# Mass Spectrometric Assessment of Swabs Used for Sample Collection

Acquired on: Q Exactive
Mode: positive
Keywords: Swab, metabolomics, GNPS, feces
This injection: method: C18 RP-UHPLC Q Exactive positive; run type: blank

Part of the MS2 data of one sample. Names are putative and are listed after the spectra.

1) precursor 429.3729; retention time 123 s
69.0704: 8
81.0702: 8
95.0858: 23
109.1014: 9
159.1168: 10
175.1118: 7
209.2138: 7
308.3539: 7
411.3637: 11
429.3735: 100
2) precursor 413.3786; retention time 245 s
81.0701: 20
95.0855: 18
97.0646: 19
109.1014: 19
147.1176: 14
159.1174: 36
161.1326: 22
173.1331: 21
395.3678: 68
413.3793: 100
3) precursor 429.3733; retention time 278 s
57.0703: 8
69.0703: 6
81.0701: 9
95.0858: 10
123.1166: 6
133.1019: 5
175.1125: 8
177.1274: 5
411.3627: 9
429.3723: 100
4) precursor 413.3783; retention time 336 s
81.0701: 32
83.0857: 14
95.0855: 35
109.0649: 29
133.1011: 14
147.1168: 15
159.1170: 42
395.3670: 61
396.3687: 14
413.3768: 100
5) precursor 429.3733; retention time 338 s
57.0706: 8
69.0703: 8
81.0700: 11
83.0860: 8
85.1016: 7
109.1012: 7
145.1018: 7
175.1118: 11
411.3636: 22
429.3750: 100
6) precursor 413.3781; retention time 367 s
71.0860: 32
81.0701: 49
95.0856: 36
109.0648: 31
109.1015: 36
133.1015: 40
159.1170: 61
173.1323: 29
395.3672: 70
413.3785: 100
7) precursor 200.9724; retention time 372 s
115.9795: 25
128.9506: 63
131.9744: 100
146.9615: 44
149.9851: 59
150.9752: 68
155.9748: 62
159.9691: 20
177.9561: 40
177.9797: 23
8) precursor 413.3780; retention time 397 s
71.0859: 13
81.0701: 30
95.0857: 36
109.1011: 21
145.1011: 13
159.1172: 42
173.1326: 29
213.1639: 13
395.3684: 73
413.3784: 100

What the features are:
1 (429.3729): Ion formula C29H49O2+; adduct and structure open. Likely class: Steroids and steroid derivatives.
Peak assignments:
69.0704 = C5H9+
81.0702 = C6H9+
95.0858 = C7H11+
109.1014 = C8H13+
159.1168 = C12H15+
175.1118 = C12H15O+
411.3637 = C29H47O+ loss of H2O
429.3735 = C29H49O2+ precursor
2 (413.3786): Ion formula C29H49O+; adduct and structure open. Likely class: Steroids and steroid derivatives.
Peak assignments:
81.0701 = C6H9+
95.0855 = C7H11+
97.0646 = C6H9O+
109.1014 = C8H13+
147.1176 = C11H15+
159.1174 = C12H15+
161.1326 = C12H17+
173.1331 = C13H17+
395.3678 = C29H47+ loss of H2O
413.3793 = C29H49O+ precursor
3 (429.3733): Ion formula C29H49O2+; adduct and structure open. Likely class: Steroids and steroid derivatives.
Peak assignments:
57.0703 = C4H9+
69.0703 = C5H9+
81.0701 = C6H9+
95.0858 = C7H11+
123.1166 = C9H15+
133.1019 = C10H13+
175.1125 = C12H15O+
177.1274 = C12H17O+
411.3627 = C29H47O+ loss of H2O
429.3723 = C29H49O2+ precursor
4 (413.3783): Ion formula C29H49O+; adduct and structure open. Likely class: Steroids and steroid derivatives.
Peak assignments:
81.0701 = C6H9+
83.0857 = C6H11+
95.0855 = C7H11+
109.0649 = C7H9O+
133.1011 = C10H13+
147.1168 = C11H15+
159.1170 = C12H15+
395.3670 = C29H47+ loss of H2O
413.3768 = C29H49O+ precursor
5 (429.3733): Ion formula C29H49O2+; adduct and structure open. Likely class: Steroids and steroid derivatives.
Peak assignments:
57.0706 = C4H9+
69.0703 = C5H9+
81.0700 = C6H9+
83.0860 = C6H11+
85.1016 = C6H13+
109.1012 = C8H13+
145.1018 = C11H13+
175.1118 = C12H15O+
411.3636 = C29H47O+ loss of H2O
429.3750 = C29H49O2+ precursor
6 (413.3781): Ion formula C29H49O+; adduct and structure open. Likely class: Steroids and steroid derivatives.
Peak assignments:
71.0860 = C5H11+
81.0701 = C6H9+
95.0856 = C7H11+
109.0648 = C7H9O+
109.1015 = C8H13+
133.1015 = C10H13+
159.1170 = C12H15+
173.1323 = C13H17+
395.3672 = C29H47+ loss of H2O
413.3785 = C29H49O+ precursor
7 (200.9724): Unknown.
8 (413.3780): Ion formula C29H49O+; adduct and structure open. Likely class: Steroids and steroid derivatives.
Peak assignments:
71.0859 = C5H11+
81.0701 = C6H9+
95.0857 = C7H11+
109.1011 = C8H13+
145.1011 = C11H13+
159.1172 = C12H15+
173.1326 = C13H17+
213.1639 = C16H21+
395.3684 = C29H47+ loss of H2O
413.3784 = C29H49O+ precursor
